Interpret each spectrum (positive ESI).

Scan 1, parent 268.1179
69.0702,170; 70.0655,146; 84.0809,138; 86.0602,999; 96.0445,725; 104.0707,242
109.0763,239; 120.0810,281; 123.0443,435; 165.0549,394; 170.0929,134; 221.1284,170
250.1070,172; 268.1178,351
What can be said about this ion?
Ion C13H18NO5+, likely [M+H]+ of C13H17NO5; structure open. Confidence 0.96. tR 1.6 min.
Peaks:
- 69.0702 C5H9+
- 70.0655 C4H8N+
- 84.0809 C5H10N+
- 86.0602 C4H8NO+
- 96.0445 C5H6NO+
- 104.0707 C4H10NO2+
- 120.0810 C8H10N+
- 123.0443 C7H7O2+
- 165.0549 C9H9O3+
- 250.1070 C13H16NO4+ loss of H2O
- 268.1178 C13H18NO5+ precursor
Candidates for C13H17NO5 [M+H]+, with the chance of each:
- O=C(O)CCCNC(=O)CCc1ccc(O)c(O)c1 (in silico): 11%
- none of these: 89%

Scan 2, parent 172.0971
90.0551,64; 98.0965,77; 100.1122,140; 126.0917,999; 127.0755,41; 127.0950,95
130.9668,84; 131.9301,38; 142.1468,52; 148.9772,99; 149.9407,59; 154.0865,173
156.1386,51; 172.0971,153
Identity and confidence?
Ion C8H14NO3+, likely [M+H]+ of C8H13NO3; structure open. Confidence 0.82. tR 1.6 min.
Peaks:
- 90.0551 C3H8NO2+ loss of C5H6O
- 98.0965 C6H12N+ loss of C2H2O3
- 100.1122 C6H14N+ loss of C2O3
- 126.0917 C7H12NO+ loss of CH2O2
- 127.0755 C7H11O2+ loss of CH3NO
- 154.0865 C8H12NO2+ loss of H2O
- 172.0971 C8H14NO3+ precursor

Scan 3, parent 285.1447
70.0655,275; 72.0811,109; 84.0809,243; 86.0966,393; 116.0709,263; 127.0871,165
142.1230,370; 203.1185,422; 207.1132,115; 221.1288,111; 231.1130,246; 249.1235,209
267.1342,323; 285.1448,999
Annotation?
Ion C13H21N2O5+, likely [M+H]+ of C13H20N2O5; structure open. Confidence 0.82. tR 1.6 min.
Peaks:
- 70.0655 C4H8N+
- 72.0811 C4H10N+
- 84.0809 C5H10N+
- 86.0966 C5H12N+
- 116.0709 C5H10NO2+
- 127.0871 C6H11N2O+
- 142.1230 C8H16NO+
- 203.1185 C12H15N2O+ loss of CH6O4
- 207.1132 C11H15N2O2+ loss of C2H6O3
- 221.1288 C12H17N2O2+ loss of CH2O2 + H2O
- 231.1130 C13H15N2O2+ loss of 3 H2O
- 249.1235 C13H17N2O3+ loss of 2 H2O
- 267.1342 C13H19N2O4+ loss of H2O
- 285.1448 C13H21N2O5+ precursor

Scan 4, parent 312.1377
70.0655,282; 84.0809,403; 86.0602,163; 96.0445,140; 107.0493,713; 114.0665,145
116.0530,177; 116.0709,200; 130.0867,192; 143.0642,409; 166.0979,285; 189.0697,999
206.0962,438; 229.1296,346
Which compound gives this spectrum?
Ion C14H22N3O3S+, likely [M+H]+ of C14H21N3O3S; structure open. Class: Carboxylic acids and derivatives. Confidence 0.90. tR 1.6 min.
Peaks:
- 70.0655 C4H8N+
- 84.0809 C5H10N+
- 86.0602 C4H8NO+
- 96.0445 C5H6NO+
- 107.0493 C7H7O+
- 114.0665 C4H8N3O+
- 116.0530 C5H10NS+
- 116.0709 C5H10NO2+
- 130.0867 C6H12NO2+
- 143.0642 C6H11N2S+
- 166.0979 C8H12N3O+
- 189.0697 C7H13N2O2S+
- 206.0962 C7H16N3O2S+

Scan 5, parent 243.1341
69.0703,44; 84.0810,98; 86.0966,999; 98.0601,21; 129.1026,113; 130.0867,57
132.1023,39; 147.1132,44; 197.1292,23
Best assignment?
Composition C11H19N2O4+; not identified further. This ion alone may not settle the call. Confidence 0.97. tR 1.6 min.
Peaks:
- 69.0703 C5H9+
- 84.0810 C5H10N+
- 86.0966 C5H12N+
- 129.1026 C6H13N2O+
- 130.0867 C6H12NO2+
- 147.1132 C6H15N2O2+ loss of C5H4O2

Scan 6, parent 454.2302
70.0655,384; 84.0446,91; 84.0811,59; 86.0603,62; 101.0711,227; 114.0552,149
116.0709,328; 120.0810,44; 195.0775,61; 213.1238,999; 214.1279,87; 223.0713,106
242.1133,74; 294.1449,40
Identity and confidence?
Ion C20H32N5O7+, likely [M+H]+ of C20H31N5O7; structure open. Class: Polypeptides. Confidence 0.96. tR 1.6 min.
Peaks:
- 70.0655 C4H8N+
- 84.0446 C4H6NO+
- 84.0811 C5H10N+
- 86.0603 C4H8NO+
- 101.0711 C4H9N2O+
- 114.0552 C5H8NO2+
- 116.0709 C5H10NO2+
- 120.0810 C8H10N+
- 195.0775 C9H11N2O3+
- 213.1238 C10H17N2O3+
- 223.0713 C10H11N2O4+
- 242.1133 C10H16N3O4+
- 294.1449 C14H20N3O4+
Candidates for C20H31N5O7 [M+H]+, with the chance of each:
- CC(=O)NC(C)C(=O)NC(CCC(N)=O)C(=O)N1CCCC1C(=O)N1CCCC1C(=O)O (in silico): 22%
- none of these: 78%

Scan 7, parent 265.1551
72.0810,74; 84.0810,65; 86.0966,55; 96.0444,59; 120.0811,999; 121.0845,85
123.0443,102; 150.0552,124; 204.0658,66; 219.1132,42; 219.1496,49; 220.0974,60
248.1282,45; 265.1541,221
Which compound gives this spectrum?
Level 3: C14H20N2O3 | [M+H]+ | Phenylalanylvaline or isomer | CC(C)C(NC(=O)C(N)Cc1ccccc1)C(=O)O. (Organic acids and derivatives > Carboxylic acids and derivatives). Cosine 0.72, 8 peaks. tR 1.7 min.
Peaks:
- 72.0810 C4H10N+
- 84.0810 C5H10N+
- 86.0966 C5H12N+
- 120.0811 C8H10N+
- 219.1496 C13H19N2O+ loss of CH2O2
- 265.1541 C14H21N2O3+ precursor

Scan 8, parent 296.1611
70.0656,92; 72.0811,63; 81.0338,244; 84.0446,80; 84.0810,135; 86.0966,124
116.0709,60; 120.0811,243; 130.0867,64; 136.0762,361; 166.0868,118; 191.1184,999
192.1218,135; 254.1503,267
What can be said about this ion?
Tentative composition C14H22N3O4+. Confidence 0.66. tR 1.7 min.
Peaks:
- 70.0656 C4H8N+
- 72.0811 C4H10N+
- 81.0338 C5H5O+
- 84.0446 C4H6NO+
- 84.0810 C5H10N+
- 86.0966 C5H12N+
- 116.0709 C5H10NO2+
- 120.0811 C8H10N+
- 130.0867 C6H12NO2+
- 136.0762 C8H10NO+
- 166.0868 C9H12NO2+
- 191.1184 C11H15N2O+
- 254.1503 C12H20N3O3+ loss of C2H2O
Candidates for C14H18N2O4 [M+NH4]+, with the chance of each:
- 2-(2-acetamidopropanoylamino)-3-phenylpropanoic acid, CC(=O)NC(C)C(=O)NC(Cc1ccccc1)C(=O)O: 15%
- none of these: 85%

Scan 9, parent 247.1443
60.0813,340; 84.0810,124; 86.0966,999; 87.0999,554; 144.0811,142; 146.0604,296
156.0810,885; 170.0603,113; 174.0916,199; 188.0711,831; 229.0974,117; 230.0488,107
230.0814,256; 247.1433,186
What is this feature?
Composition C14H19N2O2+; not identified further. Confidence 1.00. tR 1.7 min.
Peaks:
- 60.0813 C3H10N+
- 84.0810 C5H10N+
- 86.0966 C5H12N+
- 144.0811 C10H10N+
- 146.0604 C9H8NO+
- 156.0810 C11H10N+ loss of C3H9NO2
- 170.0603 C11H8NO+ loss of C3H11NO
- 174.0916 C11H12NO+ loss of C3H7NO
- 188.0711 C11H10NO2+ loss of C3H9N
- 247.1433 C14H19N2O2+ precursor

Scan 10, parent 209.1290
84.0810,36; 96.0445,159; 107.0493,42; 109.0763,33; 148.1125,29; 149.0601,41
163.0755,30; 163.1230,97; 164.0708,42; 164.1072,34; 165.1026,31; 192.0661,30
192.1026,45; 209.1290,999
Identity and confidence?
Tentative composition C11H17N2O2+. Confidence 0.89. tR 1.8 min.
Peaks:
- 84.0810 C5H10N+
- 96.0445 C5H6NO+
- 107.0493 C7H7O+
- 109.0763 C6H9N2+
- 148.1125 C10H14N+ loss of CH3NO2
- 149.0601 C9H9O2+ loss of C2H8N2
- 163.0755 C10H11O2+ loss of CH6N2
- 163.1230 C10H15N2+ loss of CH2O2
- 164.0708 C9H10NO2+ loss of C2H7N
- 164.1072 C10H14NO+ loss of CH3NO
- 165.1026 C9H13N2O+ loss of C2H4O
- 192.1026 C11H14NO2+ loss of NH3
- 209.1290 C11H17N2O2+ precursor

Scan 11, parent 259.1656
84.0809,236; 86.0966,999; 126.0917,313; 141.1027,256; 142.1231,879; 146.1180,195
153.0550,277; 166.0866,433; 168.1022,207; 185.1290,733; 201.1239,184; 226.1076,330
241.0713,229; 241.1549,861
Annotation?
Ion C12H23N2O4+, likely [M+H]+ of C12H22N2O4; structure open. Class: Carboxylic acids and derivatives. Confidence 0.96. tR 1.8 min.
Peaks:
- 84.0809 C5H10N+
- 86.0966 C5H12N+
- 126.0917 C7H12NO+
- 141.1027 C7H13N2O+
- 142.1231 C8H16NO+
- 146.1180 C7H16NO2+
- 166.0866 C9H12NO2+ loss of C3H11NO2
- 168.1022 C9H14NO2+ loss of C3H9NO2
- 185.1290 C9H17N2O2+ loss of C3H6O2
- 201.1239 C9H17N2O3+ loss of C3H6O
- 241.1549 C12H21N2O3+ loss of H2O
Candidates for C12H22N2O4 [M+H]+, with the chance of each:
- CCC(=O)NCCCCCNC(=O)CCC(=O)O (in silico): 18%
- none of these: 82%

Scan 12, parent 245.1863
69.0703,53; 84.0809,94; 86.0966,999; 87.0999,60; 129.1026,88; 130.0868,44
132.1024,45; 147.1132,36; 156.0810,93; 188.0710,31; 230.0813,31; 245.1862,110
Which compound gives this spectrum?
Formula C12H24N2O3, ion [M+H]+. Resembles Leucylleucine (CC(C)CC(N)C(=O)NC(CC(C)C)C(=O)O) but not peak for peak; possibly an isomer. The spectrum does not separate it from H-Leu-Ile-OH (CCC(C)C(NC(=O)C(N)CC(C)C)C(=O)O). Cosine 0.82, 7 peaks. tR 1.8 min.
Peaks:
- 84.0809 C5H10N+
- 86.0966 C5H12N+
- 129.1026 C6H13N2O+
- 132.1024 C6H14NO2+
- 245.1862 C12H25N2O3+ precursor

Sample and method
Sample origin: Homo sapiens
MS platform: Q Exactive
Study design: Untargeted LC-MS metabolomics of stool samples from people with inflammatory bowel disease. The runs include solvent blanks and pooled QC mixes alongside the fecal samples. No intervention or comparison groups are defined.
Preparation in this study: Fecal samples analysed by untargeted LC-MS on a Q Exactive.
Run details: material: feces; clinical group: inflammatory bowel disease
Project: IBD Stool Samples Metabolomics
Keywords: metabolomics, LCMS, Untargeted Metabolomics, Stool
